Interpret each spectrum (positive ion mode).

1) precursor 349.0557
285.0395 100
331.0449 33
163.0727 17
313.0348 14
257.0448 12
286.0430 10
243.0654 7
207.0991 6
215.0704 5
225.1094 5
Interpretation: Composition C16H13O9+; not identified further. Estimated probability 0.93. RT = 3.0 min.
Fragment ions: m/z 215.0704 C13H11O3+ | m/z 243.0654 C14H11O4+ | m/z 257.0448 C14H9O5+ (loss of C2H4O4) | m/z 285.0395 C15H9O6+ (loss of CH2O2 + H2O) | m/z 313.0348 C16H9O7+ (loss of 2 H2O) | m/z 331.0449 C16H11O8+ (loss of H2O)

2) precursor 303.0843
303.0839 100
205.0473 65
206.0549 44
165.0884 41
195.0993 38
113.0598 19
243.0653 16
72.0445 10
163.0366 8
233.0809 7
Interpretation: Likely formula C14H16O6 ([M+Na]+, ion C14H16NaO6+). Estimated probability 0.93. RT = 3.2 min.
Fragment ions: m/z 113.0598 C6H9O2+ | m/z 163.0366 C7H8NaO3+ | m/z 205.0473 C9H10NaO4+ (loss of C5H6O2) | m/z 206.0549 C9H11NaO4+• | m/z 233.0809 C13H13O4+ (loss of CH3NaO2) | m/z 243.0653 C14H11O4+ (loss of H5NaO2) | m/z 303.0839 C14H16NaO6+ (precursor)

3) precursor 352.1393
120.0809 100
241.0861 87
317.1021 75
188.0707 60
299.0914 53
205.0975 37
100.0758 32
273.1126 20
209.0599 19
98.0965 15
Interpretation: Composition C17H22NO7+; not identified further. Estimated probability 0.97. RT = 3.3 min.
Fragment ions: m/z 188.0707 C11H10NO2+ | m/z 209.0599 C14H9O2+ | m/z 241.0861 C15H13O3+ | m/z 273.1126 C16H17O4+ (loss of CH5NO3) | m/z 299.0914 C17H15O5+ (loss of 2 H2O + NH3) | m/z 317.1021 C17H17O6+ (loss of H2O + NH3)

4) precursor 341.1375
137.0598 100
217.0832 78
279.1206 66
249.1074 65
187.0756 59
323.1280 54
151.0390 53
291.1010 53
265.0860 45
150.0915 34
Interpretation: Composition C20H21O5+; not identified further. Estimated probability 0.98. RT = 3.1 min.
Possible structures for C20H22O6 [M+H-H2O]+ (probability): pinoresinol, COc1cc(C2OCC3C(c4ccc(O)c(OC)c4)OCC23)ccc1O 20% | something else 80%
Fragment ions: m/z 137.0598 C8H9O2+ | m/z 151.0390 C8H7O3+ | m/z 187.0756 C12H11O2+ | m/z 265.0860 C17H13O3+ (loss of C3H8O2) | m/z 291.1010 C19H15O3+ (loss of CH6O2) | m/z 323.1280 C20H19O4+ (loss of H2O)

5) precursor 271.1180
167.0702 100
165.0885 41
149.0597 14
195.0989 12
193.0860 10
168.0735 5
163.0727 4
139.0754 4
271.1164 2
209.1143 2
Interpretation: Likely formula C13H18O6 ([M+H]+, ion C13H19O6+). Class: Pyrans. Estimated probability 0.97. RT = 3.3 min.
Fragment ions: m/z 149.0597 C9H9O2+ | m/z 167.0702 C9H11O3+ | m/z 193.0860 C11H13O3+ (loss of C2H6O3) | m/z 271.1164 C13H19O6+ (precursor)

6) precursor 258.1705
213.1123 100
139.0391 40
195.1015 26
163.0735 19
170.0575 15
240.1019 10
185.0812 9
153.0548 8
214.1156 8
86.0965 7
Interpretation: Composition C13H24NO4+; not identified further. Estimated probability 0.96. RT = 3.2 min.
Possible structures for C13H20O4 [M+NH4]+ (probability): diethyldiallylmalonate, C=CCC(CC=C)(C(=O)OCC)C(=O)OCC 12% | something else 88%
Fragment ions: m/z 139.0391 C7H7O3+ | m/z 170.0575 C8H10O4+• | m/z 185.0812 C9H13O4+ (loss of C4H11N) | m/z 195.1015 C11H15O3+ (loss of C2H9NO) | m/z 213.1123 C11H17O4+ (loss of C2H7N)

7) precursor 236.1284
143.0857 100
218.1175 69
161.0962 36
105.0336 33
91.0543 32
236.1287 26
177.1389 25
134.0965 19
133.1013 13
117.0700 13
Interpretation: Composition C13H18NO3+; not identified further. Estimated probability 0.98. RT = 3.2 min.
Fragment ions: m/z 91.0543 C7H7+ | m/z 105.0336 C7H5O+ | m/z 117.0700 C9H9+ | m/z 133.1013 C10H13+ | m/z 143.0857 C11H11+ (loss of C2H7NO3) | m/z 161.0962 C11H13O+ (loss of C2H5NO2) | m/z 218.1175 C13H16NO2+ (loss of H2O) | m/z 236.1287 C13H18NO3+ (precursor)

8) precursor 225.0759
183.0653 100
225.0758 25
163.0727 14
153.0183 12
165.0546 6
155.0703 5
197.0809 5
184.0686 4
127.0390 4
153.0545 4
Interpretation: Likely formula C11H12O5 ([M+H]+, ion C11H13O5+). Estimated probability 0.90. RT = 3.4 min.
Fragment ions: m/z 127.0390 C6H7O3+ (loss of C5H6O2) | m/z 153.0183 C7H5O4+ (loss of C4H8O) | m/z 155.0703 C8H11O3+ (loss of C3H2O2) | m/z 165.0546 C9H9O3+ (loss of C2H4O2) | m/z 183.0653 C9H11O4+ (loss of C2H2O) | m/z 197.0809 C10H13O4+ (loss of CO) | m/z 225.0758 C11H13O5+ (precursor)

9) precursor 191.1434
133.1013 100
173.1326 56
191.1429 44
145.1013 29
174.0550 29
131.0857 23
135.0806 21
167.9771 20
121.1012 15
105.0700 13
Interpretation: Composition C13H19O+; not identified further. Estimated probability 1.00. RT = 3.2 min.
Fragment ions: m/z 105.0700 C8H9+ (loss of C5H10O) | m/z 121.1012 C9H13+ (loss of C4H6O) | m/z 131.0857 C10H11+ (loss of C3H8O) | m/z 133.1013 C10H13+ (loss of C3H6O) | m/z 135.0806 C9H11O+ (loss of C4H8) | m/z 145.1013 C11H13+ (loss of C2H6O) | m/z 173.1326 C13H17+ (loss of H2O) | m/z 191.1429 C13H19O+ (precursor)

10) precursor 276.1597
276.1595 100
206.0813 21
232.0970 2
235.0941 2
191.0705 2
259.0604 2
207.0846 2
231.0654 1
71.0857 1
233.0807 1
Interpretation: Composition C16H22NO3+; not identified further. Estimated probability 0.91. RT = 3.2 min.
Possible structures for C16H21NO3 [M+H]+ (probability): 3-ethyl-4-hydroxy-8-(3-methylbutoxy)-1H-quinolin-2-one, CCc1c(O)c2cccc(OCCC(C)C)c2[nH]c1=O 14% | 3-ethyl-4-hydroxy-6-(3-methylbutoxy)-1H-quinolin-2-one, CCc1c(O)c2cc(OCCC(C)C)ccc2[nH]c1=O 3% | something else 83%
Fragment ions: m/z 71.0857 C5H11+ | m/z 191.0705 C11H11O3+ (loss of C5H11N) | m/z 206.0813 C11H12NO3+ (loss of C5H10) | m/z 232.0970 C13H14NO3+ (loss of C3H8) | m/z 276.1595 C16H22NO3+ (precursor)

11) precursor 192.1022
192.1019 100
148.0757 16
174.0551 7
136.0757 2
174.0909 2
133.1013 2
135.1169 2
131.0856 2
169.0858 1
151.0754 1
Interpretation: Composition C11H14NO2+; not identified further. Estimated probability 1.00. RT = 3.0 min.
Fragment ions: m/z 131.0856 C10H11+ (loss of CH3NO2) | m/z 133.1013 C10H13+ (loss of CHNO2) | m/z 136.0757 C8H10NO+ (loss of C3H4O) | m/z 148.0757 C9H10NO+ (loss of C2H4O) | m/z 151.0754 C9H11O2+ (loss of C2H3N) | m/z 174.0909 C11H12NO+ (loss of H2O) | m/z 192.1019 C11H14NO2+ (precursor)

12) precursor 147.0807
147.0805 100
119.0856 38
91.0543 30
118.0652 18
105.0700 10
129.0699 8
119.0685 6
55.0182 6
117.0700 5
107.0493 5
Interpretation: Composition C10H11O+; not identified further. Estimated probability 1.00. RT = 3.3 min.
Fragment ions: m/z 55.0182 C3H3O+ (loss of C7H8) | m/z 91.0543 C7H7+ (loss of C3H4O) | m/z 105.0700 C8H9+ (loss of C2H2O) | m/z 107.0493 C7H7O+ (loss of C3H4) | m/z 117.0700 C9H9+ (loss of CH2O) | m/z 119.0856 C9H11+ (loss of CO) | m/z 129.0699 C10H9+ (loss of H2O) | m/z 147.0805 C10H11O+ (precursor)

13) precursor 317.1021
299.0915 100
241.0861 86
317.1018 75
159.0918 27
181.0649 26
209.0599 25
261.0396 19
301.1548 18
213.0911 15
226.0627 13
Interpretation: Likely formula C17H16O6 ([M+H]+, ion C17H17O6+). Estimated probability 0.95. RT = 3.2 min.
Fragment ions: m/z 181.0649 C13H9O+ | m/z 209.0599 C14H9O2+ | m/z 213.0911 C14H13O2+ | m/z 226.0627 C14H10O3+• | m/z 241.0861 C15H13O3+ (loss of C2H4O3) | m/z 261.0396 C13H9O6+ (loss of C4H8) | m/z 299.0915 C17H15O5+ (loss of H2O) | m/z 317.1018 C17H17O6+ (precursor)

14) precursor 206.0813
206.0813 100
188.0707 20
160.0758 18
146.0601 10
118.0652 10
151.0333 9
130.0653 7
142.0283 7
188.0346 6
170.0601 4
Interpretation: Level 3: C11H11NO3 | [M+H]+ | Indolelactic acid or isomer | O=C(O)C(O)Cc1c[nH]c2ccccc12. (Indoles and derivatives). RT = 3.0 min.
Fragment ions: m/z 118.0652 C8H8N+ (loss of C3H4O3) | m/z 130.0653 C9H8N+ (loss of C2H4O3) | m/z 146.0601 C9H8NO+ (loss of C2H4O2) | m/z 160.0758 C10H10NO+ (loss of CH2O2) | m/z 170.0601 C11H8NO+ (loss of 2 H2O) | m/z 188.0707 C11H10NO2+ (loss of H2O) | m/z 206.0813 C11H12NO3+ (precursor)

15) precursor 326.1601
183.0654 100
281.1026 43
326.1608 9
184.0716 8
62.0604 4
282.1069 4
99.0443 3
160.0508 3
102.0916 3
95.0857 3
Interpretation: Composition C16H24NO6+; not identified further. Estimated probability 0.98. RT = 3.2 min.
Fragment ions: m/z 62.0604 C2H8NO+ | m/z 183.0654 C9H11O4+ | m/z 281.1026 C14H17O6+ (loss of C2H7N) | m/z 326.1608 C16H24NO6+ (precursor)

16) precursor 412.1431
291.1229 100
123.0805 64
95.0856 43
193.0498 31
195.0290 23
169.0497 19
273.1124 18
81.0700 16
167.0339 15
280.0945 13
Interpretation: Likely formula C19H25NO7S ([M+H]+, ion C19H26NO7S+). Class: Macrolides and analogues. Estimated probability 0.99. RT = 3.2 min.
Possible structures for C19H25NO7S [M+H]+ (probability): CC1CCCC(SCC(N)C(=O)O)CC(=O)c2c(O)cc(O)cc2CC(=O)O1 (in silico) 22% | something else 78%
Fragment ions: m/z 81.0700 C6H9+ | m/z 95.0856 C7H11+ | m/z 123.0805 C8H11O+ | m/z 167.0339 C8H7O4+ | m/z 169.0497 C8H9O4+ | m/z 193.0498 C10H9O4+ | m/z 195.0290 C9H7O5+ | m/z 273.1124 C16H17O4+ | m/z 280.0945 C14H16O6+• | m/z 291.1229 C16H19O5+

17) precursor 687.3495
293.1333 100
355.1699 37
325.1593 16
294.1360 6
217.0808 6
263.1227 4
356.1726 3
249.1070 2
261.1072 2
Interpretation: Likely formula C12H24N6O5 ([2M+Na]+, ion C24H48N12NaO10+). Another ion of the same compound would help confirm this. Estimated probability 0.91. RT = 3.3 min.
Fragment ions: m/z 217.0808 C7H10N6NaO+

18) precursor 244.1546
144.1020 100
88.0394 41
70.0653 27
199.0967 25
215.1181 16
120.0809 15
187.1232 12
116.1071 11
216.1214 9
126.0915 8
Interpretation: Composition C12H22NO4+; not identified further. Class: Carboxylic acids and derivatives. Estimated probability 1.00. RT = 3.0 min.
Fragment ions: m/z 70.0653 C4H8N+ | m/z 88.0394 C3H6NO2+ | m/z 116.1071 C6H14NO+ | m/z 120.0809 C8H10N+ | m/z 126.0915 C7H12NO+ | m/z 144.1020 C7H14NO2+ | m/z 199.0967 C10H15O4+ (loss of C2H7N)

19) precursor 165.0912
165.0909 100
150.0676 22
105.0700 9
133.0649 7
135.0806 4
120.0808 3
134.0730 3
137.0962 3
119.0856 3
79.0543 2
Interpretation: Precursor ion composition C10H13O2+; no structure assigned. RT = 3.0 min.
Fragment ions: m/z 79.0543 C6H7+ (loss of C4H6O2) | m/z 105.0700 C8H9+ (loss of C2H4O2) | m/z 119.0856 C9H11+ (loss of CH2O2) | m/z 133.0649 C9H9O+ (loss of CH4O) | m/z 134.0730 C9H10O+• | m/z 135.0806 C9H11O+ (loss of CH2O) | m/z 137.0962 C9H13O+ (loss of CO) | m/z 150.0676 C9H10O2+• | m/z 165.0909 C10H13O2+ (precursor)

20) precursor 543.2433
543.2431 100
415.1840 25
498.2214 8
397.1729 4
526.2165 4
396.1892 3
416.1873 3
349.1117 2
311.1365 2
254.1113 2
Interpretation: Likely formula C25H36N4O8 ([M+Na]+, ion C25H36N4NaO8+). Estimated probability 0.98. RT = 3.2 min.
Possible structures for C25H36N4O8 [M+Na]+ (probability): Fusaristatin F, C=C1NC(=O)C(C)C(CCC(C)C(=O)C=CC(C)=O)OC(=O)C(CCC(N)=O)NC(=O)C(C)CNC1=O 20% | something else 80%
Fragment ions: m/z 254.1113 C9H17N3NaO4+ | m/z 349.1117 C13H18N4NaO6+ | m/z 396.1892 C20H27N3NaO4+ | m/z 498.2214 C24H33N3NaO7+ (loss of CH3NO) | m/z 526.2165 C25H33N3NaO8+ (loss of NH3) | m/z 543.2431 C25H36N4NaO8+ (precursor)

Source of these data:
Source: Alternaria
MS platform: Q Exactive
Preparation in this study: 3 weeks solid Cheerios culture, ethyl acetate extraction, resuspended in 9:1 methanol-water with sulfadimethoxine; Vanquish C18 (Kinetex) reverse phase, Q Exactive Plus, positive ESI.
Extract: ethyl acetate
Method: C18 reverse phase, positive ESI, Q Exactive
Material: fungal culture extract
Time: 3 weeks
Data set: Chemical and Genetic Fungal Diversity
